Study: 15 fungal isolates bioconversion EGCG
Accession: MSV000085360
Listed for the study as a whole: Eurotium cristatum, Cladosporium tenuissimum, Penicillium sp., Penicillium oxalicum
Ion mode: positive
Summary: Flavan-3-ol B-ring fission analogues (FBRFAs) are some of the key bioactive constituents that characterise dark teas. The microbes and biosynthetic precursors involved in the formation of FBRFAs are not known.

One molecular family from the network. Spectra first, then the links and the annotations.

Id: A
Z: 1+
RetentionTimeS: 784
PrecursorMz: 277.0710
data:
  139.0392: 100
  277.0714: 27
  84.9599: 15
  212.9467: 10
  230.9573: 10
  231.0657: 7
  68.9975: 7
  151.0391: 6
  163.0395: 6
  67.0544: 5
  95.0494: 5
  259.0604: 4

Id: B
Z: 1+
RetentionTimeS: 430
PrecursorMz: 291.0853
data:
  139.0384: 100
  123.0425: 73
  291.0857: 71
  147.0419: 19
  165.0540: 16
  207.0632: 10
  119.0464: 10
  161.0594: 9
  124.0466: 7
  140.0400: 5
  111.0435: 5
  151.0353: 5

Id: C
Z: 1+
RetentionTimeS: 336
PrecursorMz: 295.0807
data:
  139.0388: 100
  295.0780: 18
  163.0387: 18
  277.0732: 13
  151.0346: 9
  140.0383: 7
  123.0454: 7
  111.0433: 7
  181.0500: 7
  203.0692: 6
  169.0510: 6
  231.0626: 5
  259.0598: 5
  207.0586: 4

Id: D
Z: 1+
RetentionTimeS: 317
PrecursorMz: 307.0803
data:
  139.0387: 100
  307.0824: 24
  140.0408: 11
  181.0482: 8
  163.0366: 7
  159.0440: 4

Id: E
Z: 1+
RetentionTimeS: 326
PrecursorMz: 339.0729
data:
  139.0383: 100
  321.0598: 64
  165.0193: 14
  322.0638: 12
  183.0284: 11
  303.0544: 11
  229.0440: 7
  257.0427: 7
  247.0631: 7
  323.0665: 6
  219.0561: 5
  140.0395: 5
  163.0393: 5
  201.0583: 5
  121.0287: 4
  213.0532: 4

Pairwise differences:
D vs B: delta m/z 15.9950, +O
D vs C: delta m/z 11.9996, +C
C vs A: delta m/z 18.0097, +H2O
E vs C: delta m/z 43.9922, +CO2

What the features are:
B: Fragment formulas: 165.0540 C9H9O3+, 147.0419 C9H7O2+, 139.0384 C7H7O3+, 123.0425 C7H7O2+. Level 2: epicatechin | C15H14O6 | [M+H]+ | Oc1cc(O)c2c(c1)OC(c1ccc(O)c(O)c1)C(O)C2 Could also be 3`,4,4`,5,7-Pentahydroxyflavan (Oc1cc(O)c2c(c1)OC(c1ccc(O)c(O)c1)CC2O). (Phenylpropanoids and polyketides > Flavonoids)
D: Putatively Epigallocatechin (C15H14O7, [M+H]+): Oc1cc(O)c2c(c1)OC(c1cc(O)c(O)c(O)c1)C(O)C2. Belongs to Phenylpropanoids and polyketides > Flavonoids.
C: Level 3: related to the [M+H]+ ion of teadenol A, C=C1C=C(C(=O)O)OC2Cc3c(O)cc(O)cc3OC12, with +H2O (+18.0106 Da). Ion formula C14H15O7+. Most simply water added: a hydrated form, or a less dehydrated ion of the same compound, position undetermined. The scaffold is a hypothesis.
A: Fragments: 231.0657 C13H11O4+, 151.0391 C8H7O3+, 139.0392 C7H7O3+, 68.9975 C3HO2+. C14H12O6, seen as [M+H]+. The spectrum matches teadenol A, C=C1C=C(C(=O)O)OC2Cc3c(O)cc(O)cc3OC12 (MSI level 2). Compound class: Organoheterocyclic compounds > Benzopyrans.
E: C15H15O9+; most likely C15H14O9 as [M+H]+. No structure assigned.
